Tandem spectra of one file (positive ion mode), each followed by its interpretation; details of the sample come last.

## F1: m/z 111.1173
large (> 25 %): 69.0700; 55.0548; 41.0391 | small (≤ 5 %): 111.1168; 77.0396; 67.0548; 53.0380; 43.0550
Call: Ion formula C8H15+; adduct and structure open. (p = 1.00). Retention time: 4.8 min.
Annotated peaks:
- 111.1168 C8H15+ precursor
- 69.0700 C5H9+ loss of C3H6
- 55.0548 C4H7+ loss of C4H8
- 41.0391 C3H5+ loss of C5H10

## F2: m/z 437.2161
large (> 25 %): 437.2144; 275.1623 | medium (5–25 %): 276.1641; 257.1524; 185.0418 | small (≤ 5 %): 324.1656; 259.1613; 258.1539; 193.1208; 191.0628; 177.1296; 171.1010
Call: Ion C21H34NaO8+, likely [M+Na]+ of C21H34O8; structure open. (p = 0.97). Retention time: 5.8 min.
Annotated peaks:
- 437.2144 C21H34NaO8+ precursor
- 275.1623 C15H24NaO3+
- 257.1524 C15H22NaO2+
- 185.0418 C6H10NaO5+

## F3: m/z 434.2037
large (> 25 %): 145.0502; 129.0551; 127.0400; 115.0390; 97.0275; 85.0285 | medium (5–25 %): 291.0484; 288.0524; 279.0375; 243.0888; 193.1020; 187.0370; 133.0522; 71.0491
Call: Ion formula C19H32NO10+; adduct and structure open. (p = 0.99). Retention time: 3.6 min.
Annotated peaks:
- 193.1020 C15H13+
- 145.0502 C6H9O4+
- 129.0551 C6H9O3+
- 127.0400 C6H7O3+
- 115.0390 C5H7O3+
- 85.0285 C4H5O2+
- 71.0491 C4H7O+

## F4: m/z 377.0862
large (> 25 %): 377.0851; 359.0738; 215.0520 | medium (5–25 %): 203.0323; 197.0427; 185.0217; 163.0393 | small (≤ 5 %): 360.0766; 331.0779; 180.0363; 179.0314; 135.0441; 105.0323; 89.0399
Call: Tentative: Chlorogenic Acid (C16H18O9, [M+Na]+), C1(OC(=O)C=Cc2ccc(O)c(O)c2)CC(O)(C(=O)O)CC(O)C1O, or a close isomer. Belongs to Organooxygen compounds. Retention time: 3.2 min.
Annotated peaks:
- 377.0851 C16H18NaO9+ precursor
- 359.0738 C16H16NaO8+ loss of H2O
- 331.0779 C15H16NaO7+ loss of CH2O2
- 215.0520 C7H12NaO6+
- 203.0323 C9H8NaO4+
- 197.0427 C7H10NaO5+
- 185.0217 C9H6NaO3+
- 179.0314 C7H8NaO4+
- 163.0393 C9H7O3+

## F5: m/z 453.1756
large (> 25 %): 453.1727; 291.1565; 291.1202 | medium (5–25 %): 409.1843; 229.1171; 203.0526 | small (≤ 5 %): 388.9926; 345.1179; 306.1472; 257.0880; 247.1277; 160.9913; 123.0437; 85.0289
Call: Ion C20H30NaO10+, likely [M+Na]+ of C20H30O10; structure open. (p = 0.96). Retention time: 4.8 min.
Chance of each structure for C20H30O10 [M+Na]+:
- CC(C=CC(=O)O)=CC=CCC(OC1OC(CO)C(O)C(O)C1O)C(C)CC(=O)O: 0.10
- something else: 0.90
Annotated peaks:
- 453.1727 C20H30NaO10+ precursor
- 409.1843 C19H30NaO8+ loss of CO2
- 291.1565 C15H24NaO4+
- 291.1202 C14H20NaO5+
- 257.0880 C8H17O9+
- 203.0526 C6H12NaO6+
- 123.0437 C7H7O2+
- 85.0289 C4H5O2+

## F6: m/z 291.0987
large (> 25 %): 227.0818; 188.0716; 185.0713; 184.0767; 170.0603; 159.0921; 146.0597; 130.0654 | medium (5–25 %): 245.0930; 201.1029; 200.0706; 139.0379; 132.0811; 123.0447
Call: Malonyltryptophan, O=C(O)CC(=O)NC(Cc1c[nH]c2ccccc12)C(=O)O or a close isomer (C14H14N2O5, [M+H]+). Likely class: Carboxylic acids and derivatives. (p = 0.92). Retention time: 3.7 min.
Chance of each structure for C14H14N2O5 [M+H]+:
- Malonyltryptophan, O=C(O)CC(=O)NC(Cc1c[nH]c2ccccc12)C(=O)O: 0.45
- something else: 0.55
Annotated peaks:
- 245.0930 C13H13N2O3+ loss of CH2O2
- 227.0818 C13H11N2O2+ loss of CH2O2 + H2O
- 201.1029 C12H13N2O+ loss of C2H2O4
- 200.0706 C12H10NO2+ loss of C2H5NO3
- 188.0716 C11H10NO2+
- 185.0713 C11H9N2O+
- 184.0767 C12H10NO+
- 170.0603 C11H8NO+
- 159.0921 C10H11N2+
- 146.0597 C9H8NO+
- 132.0811 C9H10N+
- 130.0654 C9H8N+
- 123.0447 C7H7O2+

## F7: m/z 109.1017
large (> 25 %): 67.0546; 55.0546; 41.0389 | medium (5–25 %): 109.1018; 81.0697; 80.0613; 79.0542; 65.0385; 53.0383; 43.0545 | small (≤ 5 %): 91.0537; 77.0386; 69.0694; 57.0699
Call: Ion formula C8H13+; adduct and structure open. (p = 0.99). Retention time: 4.1 min.
Annotated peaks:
- 109.1018 C8H13+ precursor
- 81.0697 C6H9+ loss of C2H4
- 79.0542 C6H7+ loss of C2H6
- 69.0694 C5H9+ loss of C3H4
- 67.0546 C5H7+ loss of C3H6
- 65.0385 C5H5+ loss of C3H8
- 55.0546 C4H7+ loss of C4H6
- 53.0383 C4H5+ loss of C4H8
- 43.0545 C3H7+ loss of C5H6
- 41.0389 C3H5+ loss of C5H8

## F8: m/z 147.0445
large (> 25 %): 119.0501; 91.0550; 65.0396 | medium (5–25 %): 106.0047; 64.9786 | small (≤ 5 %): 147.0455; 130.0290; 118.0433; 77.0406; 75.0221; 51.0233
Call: Ion formula C9H7O2+; adduct and structure open. May be an in-source fragment. (p = 1.00). Retention time: 3.4 min.
Annotated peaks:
- 147.0455 C9H7O2+ precursor
- 119.0501 C8H7O+ loss of CO
- 91.0550 C7H7+ loss of C2O2
- 65.0396 C5H5+ loss of C4H2O2

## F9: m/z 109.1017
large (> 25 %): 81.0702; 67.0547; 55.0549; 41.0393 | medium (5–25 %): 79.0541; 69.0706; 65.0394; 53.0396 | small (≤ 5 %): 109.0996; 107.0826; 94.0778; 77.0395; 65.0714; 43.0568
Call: Ion formula C8H13+; adduct and structure open. (p = 0.99). Retention time: 4.1 min.
Annotated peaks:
- 81.0702 C6H9+ loss of C2H4
- 79.0541 C6H7+ loss of C2H6
- 69.0706 C5H9+ loss of C3H4
- 67.0547 C5H7+ loss of C3H6
- 65.0394 C5H5+ loss of C3H8
- 55.0549 C4H7+ loss of C4H6
- 53.0396 C4H5+ loss of C4H8
- 41.0393 C3H5+ loss of C5H8

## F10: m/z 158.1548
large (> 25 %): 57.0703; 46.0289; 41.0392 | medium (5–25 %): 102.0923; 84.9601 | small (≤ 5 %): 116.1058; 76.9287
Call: Ion C9H20NO+, likely [M+H]+ of C9H19NO; structure open. (p = 0.99). Retention time: 5.8 min.
Annotated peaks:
- 102.0923 C5H12NO+ loss of C4H8
- 57.0703 C4H9+
- 46.0289 CH4NO+
- 41.0392 C3H5+

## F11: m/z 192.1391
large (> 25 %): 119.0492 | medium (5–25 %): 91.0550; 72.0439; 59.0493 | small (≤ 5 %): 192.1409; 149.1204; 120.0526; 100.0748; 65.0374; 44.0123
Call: DEET, C12H17NO, [M+H]+, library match (level 2). SMILES CCN(CC)C(=O)c1cccc(C)c1. Belongs to Benzene and substituted derivatives. Retention time: 5.6 min.
Annotated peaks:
- 192.1409 C12H18NO+ precursor
- 119.0492 C8H7O+ loss of C4H11N
- 91.0550 C7H7+
- 72.0439 C3H6NO+
- 44.0123 CH2NO+

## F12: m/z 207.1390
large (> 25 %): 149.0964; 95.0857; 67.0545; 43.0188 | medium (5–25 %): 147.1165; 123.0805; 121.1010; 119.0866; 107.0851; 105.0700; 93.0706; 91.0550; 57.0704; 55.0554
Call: Ion formula C13H19O2+; adduct and structure open. (p = 1.00). Retention time: 3.4 min.
Annotated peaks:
- 149.0964 C10H13O+ loss of C3H6O
- 147.1165 C11H15+ loss of C2H4O2
- 123.0805 C8H11O+ loss of C5H8O
- 121.1010 C9H13+ loss of C4H6O2
- 119.0866 C9H11+ loss of C4H8O2
- 107.0851 C8H11+
- 105.0700 C8H9+
- 95.0857 C7H11+
- 93.0706 C7H9+
- 91.0550 C7H7+
- 67.0545 C5H7+
- 57.0704 C4H9+
- 43.0188 C2H3O+

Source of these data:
Preparation in this study: Apple peel and flesh extracted together with methanol; reverse-phase C18 LC, Agilent 6545 Q-TOF, positive ESI, iterative data-dependent MS/MS at 20 and 40 eV collision energy.
This injection: method: positive ESI, C18, iterative data-dependent MS/MS, collision energy 20 eV; run type: pooled QC
Data set: Apple Fruit Methanolic Extraction of Metabolites - Data Dependent LC-MSMS
Accession: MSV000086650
